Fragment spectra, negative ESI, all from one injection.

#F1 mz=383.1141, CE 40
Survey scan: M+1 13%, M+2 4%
mz[74.9910]=32 [C2H3OS-] | mz[86.9910]=32 [C3H3OS-] | mz[107.0365]=22 [C4H3N4-] | mz[134.0474]=1000 [C5H4N5- deprotonated adenine] | mz[188.0391]=25 [C7H10NO3S-] | mz[248.0602]=36 [C9H14NO5S- (*C1OC(CSCCC(N)C(=O)O)C(O)C1O)] | mz[383.1144]=152 [precursor]
Interpretation: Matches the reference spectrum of S-adenosylhomocysteine. Formula C14H20N6O5S, ion [M-H]-, structure Nc1ncnc2c1ncn2C1OC(CSCCC(N)C(=O)O)C(O)C1O. It comes off at 145 s.

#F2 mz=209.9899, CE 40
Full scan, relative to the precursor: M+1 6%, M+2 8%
mz[80.9652]=1000 [HO3S-] | mz[102.0020]=24 | mz[120.0758]=24 | mz[121.9920]=40 [C2H4NO3S- (loss of C3H4OS)] | mz[128.0177]=78 [C5H6NOS- (loss of H2O3S)] | mz[133.9918]=102 [C3H4NO3S- (loss of C2H4OS)] | mz[209.9901]=463 [precursor]
Interpretation: C5H8NO4S2-; most likely C5H9NO4S2 as [M-H]-. No structure assigned. It comes off at 176 s.

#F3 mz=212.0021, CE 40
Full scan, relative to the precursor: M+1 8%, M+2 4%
mz[79.9574]=1000 | mz[80.9652]=532 [HO3S-] | mz[92.0505]=47 [C6H6N-] | mz[132.0456]=270 [C8H6NO- (*Oc1c[nH]c2ccccc12)] | mz[212.0023]=784 [precursor]
Interpretation: Indoxyl sulfate, C8H7NO4S, [M-H]-, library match (level 2). SMILES O=S(=O)(O)Oc1c[nH]c2ccccc12. It comes off at 179 s.

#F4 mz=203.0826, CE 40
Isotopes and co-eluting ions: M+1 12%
mz[72.0091]=187 [C2H2NO2-] | mz[74.0247]=383 [C2H4NO2- glycinate] | mz[116.0507]=1000 [C8H6N- (*c1c[nH]c2ccccc12)] | mz[130.0665]=28 [C9H8N- (*Cc1c[nH]c2ccccc12)] | mz[142.0663]=278 [C10H8N- (loss of CH3NO2)] | mz[159.0929]=174 [C10H11N2- (loss of CO2)] | mz[186.0560]=40 [C11H8NO2- (loss of NH3)] | mz[203.0827]=730 [precursor]
Interpretation: [M-H]-, C11H12N2O2, NC(Cc1c[nH]c2ccccc12)C(=O)O, Tryptophan [level 2]. It comes off at 180 s.

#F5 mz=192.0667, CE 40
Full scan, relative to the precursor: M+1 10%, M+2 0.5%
mz[61.9883]=112 | mz[74.0247]=1000 [C2H4NO2-] | mz[192.0668]=27 [precursor]
Interpretation: The ion is C10H10NO3-. Class: Carboxylic acids and derivatives. It comes off at 195 s.

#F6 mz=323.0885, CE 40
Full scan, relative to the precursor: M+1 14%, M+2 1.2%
mz[70.0297]=35 | mz[86.0249]=48 [C3H4NO2-] | mz[99.0088]=47 [C4H3O3-] | mz[114.0197]=1000 [C4H4NO3-] | mz[124.0045]=44 | mz[172.2020]=23 | mz[174.0410]=404 [C6H8NO5-] | mz[263.0675]=99 [C12H11N2O5- (loss of C2H4O2)] | mz[302.9868]=39 | mz[323.0884]=559 [precursor]
Interpretation: Level 4: C14H16N2O7 | [M-H]-. It comes off at 215 s.

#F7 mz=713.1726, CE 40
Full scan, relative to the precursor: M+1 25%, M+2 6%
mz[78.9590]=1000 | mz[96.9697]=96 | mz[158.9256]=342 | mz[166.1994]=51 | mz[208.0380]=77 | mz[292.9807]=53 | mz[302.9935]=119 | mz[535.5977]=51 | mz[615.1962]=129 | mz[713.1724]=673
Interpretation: No annotation. It comes off at 219 s.

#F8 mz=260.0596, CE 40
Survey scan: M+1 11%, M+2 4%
mz[87.9988]=1000 | mz[89.0066]=667 [C3H5OS-] | mz[96.0455]=201 [C5H6NO-] | mz[101.0067]=62 [C4H5OS-] | mz[108.0456]=70 [C6H6NO-] | mz[150.0561]=136 [C8H8NO2-] | mz[158.0286]=67 [C6H8NO2S-] | mz[182.0827]=55 [C9H12NO3- (loss of CH2O2S)] | mz[184.0439]=206 [C8H10NO2S- (loss of C2H4O3)] | mz[216.0694]=139 [C9H14NO3S- (loss of CO2)]
Interpretation: C10H14NO5S-; most likely C10H15NO5S as [M-H]-. No structure assigned. It comes off at 226 s.

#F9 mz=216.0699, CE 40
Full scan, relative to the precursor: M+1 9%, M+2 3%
mz[87.9988]=1000 | mz[89.0066]=261 [C3H5OS-] | mz[96.0455]=166 [C5H6NO-] | mz[96.0487]=44 | mz[101.0064]=62 [C4H5OS-] | mz[108.0453]=72 [C6H6NO-] | mz[122.0610]=49 [C7H8NO- (loss of C2H6O2S)] | mz[127.0652]=33 | mz[138.1157]=39 | mz[150.0561]=77 [C8H8NO2- (loss of CH6OS)]
Interpretation: Best ion formula, uncertain: C9H14NO3S-. It comes off at 227 s.

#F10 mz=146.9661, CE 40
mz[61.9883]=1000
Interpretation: No confident match or formula. It comes off at 244 s.

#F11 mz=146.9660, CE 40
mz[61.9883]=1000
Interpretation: No annotation. It comes off at 251 s.

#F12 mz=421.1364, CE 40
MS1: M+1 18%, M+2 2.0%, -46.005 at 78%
mz[55.9573]=25 | mz[117.9096]=32 | mz[133.8896]=28 | mz[212.0831]=142 [C12H10N3O-] | mz[241.0736]=38 | mz[255.0884]=1000 | mz[375.1312]=84 [C17H19N4O6- (loss of CH2O2)]
Interpretation: The ion is C18H21N4O8-. Class: Pteridines and derivatives. It comes off at 268 s.

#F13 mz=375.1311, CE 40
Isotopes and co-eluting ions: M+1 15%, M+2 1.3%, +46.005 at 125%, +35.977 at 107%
mz[184.0881]=26 [C11H10N3-] | mz[198.0674]=24 | mz[212.0828]=231 [C12H10N3O-] | mz[240.0651]=44 | mz[241.0730]=104 [C12H9N4O2- (*n1c2nc(=O)[nH]c(=O)c-2nc2cc(C)c(C)cc21)] | mz[255.0886]=1000 [C13H11N4O2- (*Cn1c2nc(=O)[nH]c(=O)c-2nc2cc(C)c(C)cc21)] | mz[375.1309]=72 [precursor]
Interpretation: [M-H]-, C17H20N4O6, C(O)(C(O)CO)C(O)Cn1c2nc(=O)[nH]c(=O)c-2nc2cc(C)c(C)cc21, Riboflavin [level 2]. Belongs to Pteridines and derivatives. It comes off at 268 s.

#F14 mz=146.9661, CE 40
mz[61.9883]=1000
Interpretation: Unknown. It comes off at 297 s.

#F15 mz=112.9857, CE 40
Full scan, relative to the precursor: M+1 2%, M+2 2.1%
mz[54.9459]=152 | mz[68.9663]=139 | mz[68.9957]=1000 [CF3- (loss of CO2)] | mz[99.0855]=128 | mz[109.0305]=139 | mz[110.9874]=141
Interpretation: C2F3O2-; most likely C2HF3O2 as [M-H]-. No structure assigned. It comes off at 321 s.
Structure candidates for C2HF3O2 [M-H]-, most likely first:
Trifluoroacetic acid, O=C(O)C(F)(F)F 0.50
2,2-difluoro-2-hydroxyacetyl fluoride, O=C(F)C(O)(F)F 0.10
3,3,4-trifluorodioxetane, FC1OOC1(F)F 0.05
not listed 0.35

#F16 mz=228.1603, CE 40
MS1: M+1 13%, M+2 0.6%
mz[62.0412]=30 | mz[79.8886]=33 | mz[123.8513]=30 | mz[131.9845]=36 | mz[142.0235]=34 | mz[167.1441]=280 [C11H19O- (loss of CH3NO2)] | mz[188.9552]=32 | mz[210.1500]=81 [C12H20NO2- (loss of H2O)] | mz[211.1339]=273 [C12H19O3- (loss of NH3)] | mz[228.1603]=1000 [precursor]
Interpretation: C12H22NO3-; most likely C12H23NO3 as [M-H]-. No structure assigned. It comes off at 354 s.
Structure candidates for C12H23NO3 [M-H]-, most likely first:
12-amino-12-oxododecanoic acid, NC(=O)CCCCCCCCCCC(=O)O (in silico) 0.12
not listed 0.88

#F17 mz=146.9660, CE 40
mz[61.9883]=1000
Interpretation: Not annotated. It comes off at 370 s.

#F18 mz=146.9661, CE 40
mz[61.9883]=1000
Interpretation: Unassigned. It comes off at 374 s.

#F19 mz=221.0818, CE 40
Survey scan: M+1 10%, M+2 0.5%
mz[120.0217]=92 | mz[121.0296]=1000 [C7H5O2-] | mz[221.0817]=183 [precursor]
Interpretation: C12H13O4-; most likely C12H14O4 as [M-H]-. No structure assigned. It comes off at 377 s.

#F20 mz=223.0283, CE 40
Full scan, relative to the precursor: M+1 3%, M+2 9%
mz[74.9906]=108 [C2H3OS-] | mz[86.9208]=10 | mz[93.0013]=105 [C2H5O2S-] | mz[149.0095]=91 [C4H5O6- (loss of C3H6S)] | mz[152.8148]=12 | mz[174.8324]=12 | mz[206.9971]=43 [C6H7O6S- (loss of CH4)] | mz[223.0282]=1000 [precursor]
Interpretation: Formula only (level 4): C7H12O6S, [M-H]-. It comes off at 385 s.

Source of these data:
Sample origin: Mus musculus
Mass spectrometer: Thermo Q Exactive HF hybrid Orbitrap
Preparation in this study: Tissue homogenized in methanol-acetonitrile-water, freeze-dried, redissolved in 50% methanol; UPLC BEH C18 with Q Exactive HF, positive and negative mode, DDA MS1 120,000 resolution, m/z 70-1050.
Sample: material: brown adipose tissue; genotype: wild type; method: negative mode, BEH C18; time: 2 days; treatment: cold exposure 4 C
Project: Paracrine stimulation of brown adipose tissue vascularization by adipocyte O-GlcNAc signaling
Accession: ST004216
